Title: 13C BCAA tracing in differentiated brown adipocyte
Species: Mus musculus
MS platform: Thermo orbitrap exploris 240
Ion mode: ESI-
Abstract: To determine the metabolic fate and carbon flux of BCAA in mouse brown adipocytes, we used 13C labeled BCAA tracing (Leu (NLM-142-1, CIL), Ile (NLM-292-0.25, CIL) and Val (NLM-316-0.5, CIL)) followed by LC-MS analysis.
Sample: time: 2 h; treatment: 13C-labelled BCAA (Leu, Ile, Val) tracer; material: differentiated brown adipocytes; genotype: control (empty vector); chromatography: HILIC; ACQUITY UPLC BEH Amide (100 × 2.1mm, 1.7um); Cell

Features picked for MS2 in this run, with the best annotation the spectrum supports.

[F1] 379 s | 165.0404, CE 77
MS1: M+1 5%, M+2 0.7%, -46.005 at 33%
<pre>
44.9982  635 "CHO2- loss of C4H8O4"
57.0346  422 "C3H5O- loss of C2H4O5"
59.0138  1329 "C2H3O2- loss of C3H6O4"
71.0138  461 "C3H3O2- loss of C2H6O4"
72.9932  1064 "C2HO3- loss of C3H8O3"
75.0088  10000 "C2H3O3- loss of C3H6O3"
89.0244  560 "C3H5O3- loss of C2H4O3"
121.0296  1298
123.0313  1417
129.0195  1373 "C5H5O4- loss of 2 H2O"
147.0300  1447 "C5H7O5- loss of H2O"
165.0405  7329 "C5H9O6- (precursor)"
</pre>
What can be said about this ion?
Ion formula C5H9O6-; adduct and structure open. Likely class: Organooxygen compounds.

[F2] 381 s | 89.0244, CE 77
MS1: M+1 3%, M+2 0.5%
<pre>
41.0033  349 "C2HO- loss of CH4O2"
43.0189  1519 "C2H3O- loss of CH2O2"
59.0138  249 "C2H3O2- loss of CH2O"
71.0139  154 "C3H3O2- loss of H2O"
87.0088  81
89.0244  10000 "C3H5O3- (precursor)"
</pre>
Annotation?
Ion formula C3H5O3-; adduct and structure open.

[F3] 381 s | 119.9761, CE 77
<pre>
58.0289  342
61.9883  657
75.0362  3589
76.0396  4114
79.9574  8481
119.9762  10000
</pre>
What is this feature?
Likely formula C2H3NO3S ([M-H]-, ion C2H2NO3S-). Likely class: Organic sulfonic acids and derivatives.
Chance of each structure for C2H3NO3S [M-H]-: cyanomethanesulfonic acid, N#CCS(=O)(=O)O (38%); 1H-azirine-2-sulfonic acid, O=S(=O)(O)C1=CN1 (4%); not listed (58%)

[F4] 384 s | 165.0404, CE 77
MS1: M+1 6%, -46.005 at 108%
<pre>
44.9982  629 "CHO2- loss of C4H8O4"
57.0346  542 "C3H5O- loss of C2H4O5"
59.0139  1682 "C2H3O2- loss of C3H6O4"
72.9933  844 "C2HO3- loss of C3H8O3"
75.0088  10000 "C2H3O3- loss of C3H6O3"
87.0089  502 "C3H3O3- loss of C2H6O3"
89.0246  619 "C3H5O3- loss of C2H4O3"
91.0403  535 "C3H7O3- loss of C2H2O3"
105.0192  435 "C3H5O4- loss of C2H4O2"
121.0296  2454
123.0314  2491
129.0198  1176 "C5H5O4- loss of 2 H2O"
147.0302  1375 "C5H7O5- loss of H2O"
165.0405  6372 "C5H9O6- (precursor)"
</pre>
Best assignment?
Ion formula C5H9O6-; adduct and structure open. Likely class: Organooxygen compounds.

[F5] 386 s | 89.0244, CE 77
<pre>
41.0033  450 "C2HO- loss of CH4O2"
43.0189  1887 "C2H3O- loss of CH2O2"
59.0139  267 "C2H3O2- loss of CH2O"
71.0138  193 "C3H3O2- loss of H2O"
87.0088  123
89.0244  10000 "C3H5O3- (precursor)"
</pre>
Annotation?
Ion formula C3H5O3-; adduct and structure open.

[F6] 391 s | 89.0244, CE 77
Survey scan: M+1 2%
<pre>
41.0033  418 "C2HO- loss of CH4O2"
43.0189  1722 "C2H3O- loss of CH2O2"
59.0139  236 "C2H3O2- loss of CH2O"
71.0139  144 "C3H3O2- loss of H2O"
87.0088  78
89.0245  10000 "C3H5O3- (precursor)"
</pre>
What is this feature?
Ion formula C3H5O3-; adduct and structure open.

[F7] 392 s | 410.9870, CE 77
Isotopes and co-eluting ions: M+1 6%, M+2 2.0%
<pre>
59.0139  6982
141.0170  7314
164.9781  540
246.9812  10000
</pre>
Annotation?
Unknown.

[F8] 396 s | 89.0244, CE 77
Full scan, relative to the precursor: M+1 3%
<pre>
41.0033  311 "C2HO- loss of CH4O2"
43.0189  1486 "C2H3O- loss of CH2O2"
59.0139  223 "C2H3O2- loss of CH2O"
71.0140  136 "C3H3O2- loss of H2O"
87.0088  74
89.0244  10000 "C3H5O3- (precursor)"
</pre>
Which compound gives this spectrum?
Ion formula C3H5O3-; adduct and structure open.

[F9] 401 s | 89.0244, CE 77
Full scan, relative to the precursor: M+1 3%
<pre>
41.0033  336 "C2HO- loss of CH4O2"
43.0189  1519 "C2H3O- loss of CH2O2"
44.9982  63 "CHO2- loss of C2H4O"
59.0138  226 "C2H3O2- loss of CH2O"
71.0139  160 "C3H3O2- loss of H2O"
89.0244  10000 "C3H5O3- (precursor)"
</pre>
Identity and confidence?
Ion formula C3H5O3-; adduct and structure open.

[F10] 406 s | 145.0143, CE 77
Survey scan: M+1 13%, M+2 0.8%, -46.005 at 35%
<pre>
41.9986  453
57.0346  2522 "C3H5O- loss of C2O4"
73.0295  1242 "C3H5O2- loss of C2O3"
101.0244  10000 "C4H5O3- loss of CO2"
127.0513  740
145.0143  1749 "C5H5O5- (precursor)"
</pre>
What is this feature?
Ion formula C5H5O5-; adduct and structure open.

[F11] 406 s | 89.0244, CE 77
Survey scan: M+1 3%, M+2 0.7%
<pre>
41.0033  412 "C2HO- loss of CH4O2"
43.0189  1877 "C2H3O- loss of CH2O2"
59.0139  250 "C2H3O2- loss of CH2O"
71.0139  135 "C3H3O2- loss of H2O"
87.0087  104
89.0244  10000 "C3H5O3- (precursor)"
</pre>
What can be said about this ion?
Ion formula C3H5O3-; adduct and structure open.

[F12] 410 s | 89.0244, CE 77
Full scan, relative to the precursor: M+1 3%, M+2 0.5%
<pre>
41.0033  383 "C2HO- loss of CH4O2"
43.0189  1581 "C2H3O- loss of CH2O2"
59.0139  226 "C2H3O2- loss of CH2O"
71.0138  112 "C3H3O2- loss of H2O"
87.0088  64
89.0244  10000 "C3H5O3- (precursor)"
</pre>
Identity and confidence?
Ion formula C3H5O3-; adduct and structure open.

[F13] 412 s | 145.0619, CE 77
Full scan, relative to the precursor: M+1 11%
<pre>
41.9985  2961 "CNO- loss of C4H9NO2"
58.0298  616 "C2H4NO- loss of C3H5NO2"
72.0092  622 "C2H2NO2- loss of C3H7NO"
74.0247  886 "C2H4NO2- loss of C3H5NO"
83.0502  1072
84.0455  1576 "C4H6NO- loss of CH3NO2"
101.0243  511 "C4H5O3- loss of CH4N2"
101.0608  1224
101.0720  768 "C4H9N2O- loss of CO2"
109.0408  1418 "C5H5N2O- loss of 2 H2O"
125.0357  1074
127.0514  6030 "C5H7N2O2- loss of H2O"
128.0354  2710 "C5H6NO3- loss of NH3"
145.0619  10000 "C5H9N2O3- (precursor)"
</pre>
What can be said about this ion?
Ion formula C5H9N2O3-; adduct and structure open. Likely class: Carboxylic acids and derivatives.

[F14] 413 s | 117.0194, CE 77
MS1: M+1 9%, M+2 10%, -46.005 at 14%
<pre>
72.0091  591
73.0295  10000 "C3H5O2- loss of CO2"
74.0248  588
99.0088  981 "C4H3O3- loss of H2O"
99.9258  1274
117.0194  4302 "C4H5O4- (precursor)"
</pre>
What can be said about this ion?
Ion formula C4H5O4-; adduct and structure open.

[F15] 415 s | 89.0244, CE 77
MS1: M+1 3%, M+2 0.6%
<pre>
41.0033  326 "C2HO- loss of CH4O2"
43.0189  1411 "C2H3O- loss of CH2O2"
59.0139  190 "C2H3O2- loss of CH2O"
71.0139  154 "C3H3O2- loss of H2O"
87.0087  80
89.0244  10000 "C3H5O3- (precursor)"
</pre>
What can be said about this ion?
Ion formula C3H5O3-; adduct and structure open. May be an in-source fragment.

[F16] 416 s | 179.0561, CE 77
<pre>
44.9982  1532 "CHO2- loss of C5H10O4"
54.9479  1479
57.0347  4202 "C3H5O- loss of C3H6O5"
59.0139  10000 "C2H3O2- loss of C4H8O4"
71.0140  3435 "C3H3O2- loss of C3H8O4"
80.9285  1390
87.0089  5410 "C3H3O3- loss of C3H8O3"
89.0244  2046 "C3H5O3- loss of C3H6O3"
96.9697  2430
125.0243  1443 "C6H5O3- loss of 3 H2O"
161.0460  2272 "C6H9O5- loss of H2O"
171.0247  1416
173.1741  1205
179.0565  4084 "C6H11O6- (precursor)"
</pre>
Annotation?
Ion formula C6H11O6-; adduct and structure open. Likely class: Organooxygen compounds.

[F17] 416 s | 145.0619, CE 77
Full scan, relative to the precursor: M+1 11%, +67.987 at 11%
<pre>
41.9985  4805 "CNO- loss of C4H9NO2"
57.0346  628 "C3H5O- loss of C2H4N2O2"
58.0299  829 "C2H4NO- loss of C3H5NO2"
61.9884  678
74.0248  1138 "C2H4NO2- loss of C3H5NO"
83.0502  5137
84.0455  1731 "C4H6NO- loss of CH3NO2"
101.0608  5913
101.0722  1262 "C4H9N2O- loss of CO2"
109.0408  1857 "C5H5N2O- loss of 2 H2O"
125.0357  1461
127.0514  8013 "C5H7N2O2- loss of H2O"
128.0353  2969 "C5H6NO3- loss of NH3"
145.0619  10000 "C5H9N2O3- (precursor)"
</pre>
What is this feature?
Ion formula C5H9N2O3-; adduct and structure open. Likely class: Carboxylic acids and derivatives.

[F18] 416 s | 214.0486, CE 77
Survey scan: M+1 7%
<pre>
78.9591  10000 "O3P- loss of C5H13NO3"
140.0119  3889 "C2H7NO4P- loss of C3H6O2"
152.9959  2457 "C3H6O5P- loss of C2H7NO"
214.0488  4097 "C5H13NO6P- (precursor)"
</pre>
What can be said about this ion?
Ion formula C5H13NO6P-; adduct and structure open. Likely class: Glycerophospholipids.

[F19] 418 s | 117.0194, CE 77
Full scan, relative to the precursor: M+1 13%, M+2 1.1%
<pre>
73.0295  10000 "C3H5O2- loss of CO2"
99.0088  988 "C4H3O3- loss of H2O"
117.0194  4714 "C4H5O4- (precursor)"
</pre>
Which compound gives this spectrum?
Ion formula C4H5O4-; adduct and structure open.

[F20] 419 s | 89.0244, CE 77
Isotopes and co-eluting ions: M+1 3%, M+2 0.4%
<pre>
41.0033  374 "C2HO- loss of CH4O2"
43.0189  1586 "C2H3O- loss of CH2O2"
59.0139  204 "C2H3O2- loss of CH2O"
71.0138  171 "C3H3O2- loss of H2O"
87.0088  104
89.0244  10000 "C3H5O3- (precursor)"
</pre>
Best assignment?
Ion formula C3H5O3-; adduct and structure open. May be an in-source fragment.
